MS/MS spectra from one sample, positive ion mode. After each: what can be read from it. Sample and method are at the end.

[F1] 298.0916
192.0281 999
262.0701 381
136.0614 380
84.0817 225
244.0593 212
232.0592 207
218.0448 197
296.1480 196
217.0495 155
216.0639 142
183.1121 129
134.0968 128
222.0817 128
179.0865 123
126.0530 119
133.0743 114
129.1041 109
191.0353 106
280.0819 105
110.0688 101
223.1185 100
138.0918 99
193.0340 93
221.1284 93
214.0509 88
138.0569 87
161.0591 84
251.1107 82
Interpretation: Ion formula C13H16NO7+; adduct and structure open. Observed at 200 s.
Peak assignments: m/z 280.0819 C13H14NO6+ loss of H2O; m/z 262.0701 C13H12NO5+ loss of 2 H2O; m/z 244.0593 C13H10NO4+ loss of 3 H2O; m/z 232.0592 C12H10NO4+ loss of CH6O3; m/z 218.0448 C11H8NO4+ loss of C2H8O3; m/z 217.0495 C12H9O4+ loss of CH7NO3; m/z 216.0639 C12H10NO3+ loss of CH6O4; m/z 192.0281 C9H6NO4+; m/z 161.0591 C10H9O2+; m/z 138.0918 C8H12NO+; m/z 134.0968 C9H12N+

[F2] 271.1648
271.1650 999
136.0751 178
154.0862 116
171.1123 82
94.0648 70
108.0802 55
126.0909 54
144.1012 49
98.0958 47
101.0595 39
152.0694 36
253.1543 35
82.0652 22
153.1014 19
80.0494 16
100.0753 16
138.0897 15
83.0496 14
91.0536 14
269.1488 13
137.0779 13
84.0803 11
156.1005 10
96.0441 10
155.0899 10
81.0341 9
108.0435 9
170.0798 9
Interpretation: Ion C13H23N2O4+, likely [M+H]+ of C13H22N2O4; structure open. Observed at 217 s.
Peak assignments: m/z 271.1650 C13H23N2O4+ (precursor); m/z 253.1543 C13H21N2O3+ loss of H2O; m/z 171.1123 C8H15N2O2+; m/z 170.0798 C8H12NO3+; m/z 156.1005 C8H14NO2+; m/z 154.0862 C8H12NO2+; m/z 153.1014 C8H13N2O+; m/z 152.0694 C8H10NO2+; m/z 144.1012 C7H14NO2+; m/z 136.0751 C8H10NO+; m/z 126.0909 C7H12NO+; m/z 108.0802 C7H10N+; m/z 108.0435 C6H6NO+; m/z 101.0595 C5H9O2+; m/z 100.0753 C5H10NO+; m/z 98.0958 C6H12N+; m/z 96.0441 C5H6NO+; m/z 94.0648 C6H8N+; m/z 91.0536 C7H7+; m/z 84.0803 C5H10N+; m/z 83.0496 C5H7O+; m/z 82.0652 C5H8N+; m/z 81.0341 C5H5O+; m/z 80.0494 C5H6N+
Ranked candidates for C13H22N2O4 [M+H]+: O=C(O)CCCCN=CCC=NCCCCC(=O)O (in silico) (0.10); other (0.90)

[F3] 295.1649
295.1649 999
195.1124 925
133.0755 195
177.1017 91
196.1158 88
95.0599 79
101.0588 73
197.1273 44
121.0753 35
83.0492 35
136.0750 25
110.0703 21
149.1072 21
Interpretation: Tentative composition C15H23N2O4+. Observed at 220 s.
Peak assignments: m/z 295.1649 C15H23N2O4+ (precursor); m/z 197.1273 C10H17N2O2+ loss of C5H6O2; m/z 195.1124 C10H15N2O2+; m/z 177.1017 C10H13N2O+; m/z 133.0755 C8H9N2+; m/z 101.0588 C5H9O2+; m/z 95.0599 C5H7N2+

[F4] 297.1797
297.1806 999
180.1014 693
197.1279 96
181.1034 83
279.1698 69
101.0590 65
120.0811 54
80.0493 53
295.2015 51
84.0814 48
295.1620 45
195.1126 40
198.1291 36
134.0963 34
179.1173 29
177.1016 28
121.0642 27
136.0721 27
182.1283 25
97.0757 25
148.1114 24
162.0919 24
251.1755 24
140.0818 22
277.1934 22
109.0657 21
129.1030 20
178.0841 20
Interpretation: Ion formula C15H25N2O4+; adduct and structure open. Observed at 229 s.
Peak assignments: m/z 297.1806 C15H25N2O4+ (precursor); m/z 279.1698 C15H23N2O3+ loss of H2O; m/z 197.1279 C10H17N2O2+; m/z 195.1126 C10H15N2O2+; m/z 180.1014 C10H14NO2+; m/z 179.1173 C10H15N2O+; m/z 177.1016 C10H13N2O+; m/z 134.0963 C9H12N+; m/z 120.0811 C8H10N+; m/z 101.0590 C5H9O2+; m/z 84.0814 C5H10N+; m/z 80.0493 C5H6N+

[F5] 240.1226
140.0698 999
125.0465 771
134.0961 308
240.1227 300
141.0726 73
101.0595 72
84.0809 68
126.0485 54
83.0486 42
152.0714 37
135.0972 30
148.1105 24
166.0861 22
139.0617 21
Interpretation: Ion C12H18NO4+, likely [M+H]+ of C12H17NO4; structure open. Observed at 214 s.
Peak assignments: m/z 240.1227 C12H18NO4+ (precursor); m/z 140.0698 C7H10NO2+; m/z 134.0961 C9H12N+; m/z 125.0465 C6H7NO2+•; m/z 101.0595 C5H9O2+; m/z 84.0809 C5H10N+; m/z 83.0486 C5H7O+

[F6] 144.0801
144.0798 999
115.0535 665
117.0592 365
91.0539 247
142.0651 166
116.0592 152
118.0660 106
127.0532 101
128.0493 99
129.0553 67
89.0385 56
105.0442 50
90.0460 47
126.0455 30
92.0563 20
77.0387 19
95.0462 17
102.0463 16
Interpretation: Ion formula C10H10N+; adduct and structure open. Likely class: Indoles and derivatives. Observed at 204 s.
Peak assignments: m/z 144.0798 C10H10N+ (precursor); m/z 128.0493 C9H6N+ loss of CH4; m/z 127.0532 C10H7+ loss of NH3; m/z 115.0535 C9H7+ loss of CH3N; m/z 91.0539 C7H7+ loss of C3H3N; m/z 89.0385 C7H5+ loss of C3H5N

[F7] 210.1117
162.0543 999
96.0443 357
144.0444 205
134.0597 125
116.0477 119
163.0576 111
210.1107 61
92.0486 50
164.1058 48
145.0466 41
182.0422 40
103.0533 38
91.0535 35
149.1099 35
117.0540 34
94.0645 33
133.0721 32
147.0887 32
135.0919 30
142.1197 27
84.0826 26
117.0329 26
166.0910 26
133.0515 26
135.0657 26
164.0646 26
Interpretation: Ion formula C11H16NO3+; adduct and structure open. Observed at 216 s.
Peak assignments: m/z 210.1107 C11H16NO3+ (precursor); m/z 164.1058 C10H14NO+ loss of CH2O2; m/z 162.0543 C9H8NO2+ loss of C2H8O; m/z 144.0444 C9H6NO+ loss of C2H10O2; m/z 134.0597 C8H8NO+ loss of C3H8O2; m/z 96.0443 C5H6NO+; m/z 92.0486 C6H6N+

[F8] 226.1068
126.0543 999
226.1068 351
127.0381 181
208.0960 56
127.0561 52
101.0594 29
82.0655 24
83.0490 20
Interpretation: Ion C11H16NO4+, likely [M+H]+ of C11H15NO4; structure open. Observed at 204 s.
Peak assignments: m/z 226.1068 C11H16NO4+ (precursor); m/z 208.0960 C11H14NO3+ loss of H2O; m/z 127.0381 C6H7O3+ loss of C5H9NO; m/z 126.0543 C6H8NO2+
Ranked candidates for C11H15NO4 [M+H]+: 5-(3-hydroxy-2-methyl-4-oxo-1-pyridinyl)pentanoic acid, Cc1c(O)c(=O)ccn1CCCCC(=O)O (0.22); other (0.78)

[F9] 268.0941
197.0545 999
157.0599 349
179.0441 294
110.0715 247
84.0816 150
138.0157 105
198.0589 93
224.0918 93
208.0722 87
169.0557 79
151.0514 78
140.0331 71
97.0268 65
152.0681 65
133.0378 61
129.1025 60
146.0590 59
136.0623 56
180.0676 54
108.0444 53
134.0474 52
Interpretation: Ion formula C11H14N3O5+; adduct and structure open. Observed at 41 s.
Peak assignments: m/z 197.0545 C8H9N2O4+ loss of C3H5NO; m/z 179.0441 C8H7N2O3+ loss of C3H7NO2; m/z 157.0599 C6H9N2O3+; m/z 146.0590 C9H8NO+; m/z 140.0331 C6H6NO3+; m/z 110.0715 C5H8N3+; m/z 108.0444 C6H6NO+

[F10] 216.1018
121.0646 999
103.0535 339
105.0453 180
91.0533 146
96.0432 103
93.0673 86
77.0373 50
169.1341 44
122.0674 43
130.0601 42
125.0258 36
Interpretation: Ion C13H14NO2+, likely [M+H]+ of C13H13NO2; structure open. Observed at 194 s.
Peak assignments: m/z 121.0646 C8H9O+ loss of C5H5NO; m/z 103.0535 C8H7+; m/z 96.0432 C5H6NO+; m/z 91.0533 C7H7+; m/z 77.0373 C6H5+

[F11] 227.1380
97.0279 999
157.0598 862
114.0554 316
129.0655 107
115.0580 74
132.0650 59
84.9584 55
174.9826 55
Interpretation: Ion C11H19N2O3+, likely [M+H]+ of C11H18N2O3; structure open. Likely class: Azolidines. Observed at 142 s.
Peak assignments: m/z 157.0598 C6H9N2O3+ loss of C5H10; m/z 132.0650 C5H10NO3+ loss of C6H9N; m/z 129.0655 C5H9N2O2+ loss of C6H10O; m/z 114.0554 C5H8NO2+; m/z 97.0279 C5H5O2+
Ranked candidates for C11H18N2O3 [M+H]+: pentobarbital, CCCC(C)C1(CC)C(=O)NC(=O)NC1=O (0.30); 5-ethyl-5-pentan-3-yl-1,3-diazinane-2,4,6-trione, CCC(CC)C1(CC)C(=O)NC(=O)NC1=O (0.06); Amobarbital, CCC1(CCC(C)C)C(=O)N=C(O)NC1=O (0.06); 5-ethyl-1-pentan-2-yl-1,3-diazinane-2,4,6-trione, CCCC(C)N1C(=O)NC(=O)C(CC)C1=O (0.05); other (0.53)

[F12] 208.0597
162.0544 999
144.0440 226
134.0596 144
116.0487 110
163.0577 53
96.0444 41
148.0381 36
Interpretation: Ion C10H10NO4+, likely [M+H]+ of C10H9NO4; structure open. Likely class: Indoles and derivatives. Observed at 217 s.
Peak assignments: m/z 162.0544 C9H8NO2+ loss of CH2O2; m/z 144.0440 C9H6NO+ loss of CH2O2 + H2O; m/z 134.0596 C8H8NO+ loss of C2H2O3; m/z 116.0487 C8H6N+ loss of C2H4O4; m/z 96.0444 C5H6NO+
Ranked candidates for C10H9NO4 [M+H]+: 2-(7-hydroxy-2-oxo-1,3-dihydroindol-3-yl)acetic acid, O=C(O)CC1C(=O)Nc2c(O)cccc21 (0.14); 2-(6-hydroxy-2-oxo-1,3-dihydroindol-3-yl)acetic acid, O=C(O)CC1C(=O)Nc2cc(O)ccc21 (0.05); 2-(5-hydroxy-2-oxo-1,3-dihydroindol-3-yl)acetic acid, O=C(O)CC1C(=O)Nc2ccc(O)cc21 (in silico) (0.03); other (0.78)

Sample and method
Source: Rattus norvegicus
Mass spectrometer: impact
Material: cecal content
Method: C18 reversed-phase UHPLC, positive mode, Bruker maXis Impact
